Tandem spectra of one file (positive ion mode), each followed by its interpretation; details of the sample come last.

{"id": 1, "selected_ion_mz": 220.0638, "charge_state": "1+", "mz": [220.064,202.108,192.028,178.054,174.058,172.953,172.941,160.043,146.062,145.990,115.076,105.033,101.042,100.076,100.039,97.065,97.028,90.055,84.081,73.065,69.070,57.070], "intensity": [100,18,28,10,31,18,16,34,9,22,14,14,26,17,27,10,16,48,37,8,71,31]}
Ion C8H14NO4S+, likely [M+H]+ of C8H13NO4S; structure open. Elutes at 1.2 min.
Fragment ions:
  220.064 C8H14NO4S+ precursor
  178.054 C6H12NO3S+
  174.058 C7H12NO2S+
  160.043 C6H10NO2S+
  145.990 C4H4NO3S+
  115.076 C6H11O2+
  105.033 C7H5O+
  101.042 C5H9S+
  100.076 C5H10NO+
  100.039 C4H6NO2+
  97.065 C6H9O+
  97.028 C5H5O2+
  90.055 C3H8NO2+
  84.081 C5H10N+
  73.065 C4H9O+
  69.070 C5H9+
  57.070 C4H9+

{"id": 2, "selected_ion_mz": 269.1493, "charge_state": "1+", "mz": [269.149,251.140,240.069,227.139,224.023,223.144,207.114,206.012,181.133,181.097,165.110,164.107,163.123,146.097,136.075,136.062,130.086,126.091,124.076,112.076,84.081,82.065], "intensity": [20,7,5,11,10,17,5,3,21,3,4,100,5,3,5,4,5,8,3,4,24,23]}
Ion C13H21N2O4+, likely [M+H]+ of C13H20N2O4; structure open. Elutes at 1.3 min.
Fragment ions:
  269.149 C13H21N2O4+ precursor
  251.140 C13H19N2O3+
  227.139 C11H19N2O3+
  223.144 C12H19N2O2+
  207.114 C11H15N2O2+
  181.133 C10H17N2O+
  164.107 C10H14NO+
  163.123 C10H15N2+
  136.075 C8H10NO+
  130.086 C6H12NO2+
  126.091 C7H12NO+
  112.076 C6H10NO+
  84.081 C5H10N+
  82.065 C5H8N+
Candidates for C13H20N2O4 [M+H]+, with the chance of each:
  C#CCCC(=O)NCCCCC(NC(C)=O)C(=O)O (in silico) (0.13)
  CC(=O)NC(CCCCNCc1ccco1)C(=O)O (0.13)
  other (0.74)

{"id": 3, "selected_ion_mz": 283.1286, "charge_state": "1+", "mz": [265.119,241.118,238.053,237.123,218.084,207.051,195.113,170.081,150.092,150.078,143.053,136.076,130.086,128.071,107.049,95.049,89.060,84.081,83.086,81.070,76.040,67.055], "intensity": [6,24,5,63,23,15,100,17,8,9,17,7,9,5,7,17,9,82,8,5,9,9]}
Ion C13H19N2O5+, likely [M+H]+ of C13H18N2O5; structure open. Elutes at 1.3 min.
Fragment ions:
  241.118 C11H17N2O4+
  237.123 C12H17N2O3+
  195.113 C10H15N2O2+
  170.081 C8H12NO3+
  150.092 C9H12NO+
  136.076 C8H10NO+
  130.086 C6H12NO2+
  128.071 C6H10NO2+
  107.049 C7H7O+
  95.049 C6H7O+
  89.060 C4H9O2+
  84.081 C5H10N+
  83.086 C6H11+
  81.070 C6H9+
  76.040 C2H6NO2+
  67.055 C5H7+

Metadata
Species: Mus musculus
Instrument: Q Exactive
Preparation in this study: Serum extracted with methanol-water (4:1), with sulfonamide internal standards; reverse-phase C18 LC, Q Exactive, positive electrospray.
Strain: C57BL/6N
Treatment: control (no sleep deprivation)
Health: healthy
Extract: methanol-water (4:1)
Method: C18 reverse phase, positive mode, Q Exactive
Material: serum
Data set: ONR Primary - plasma
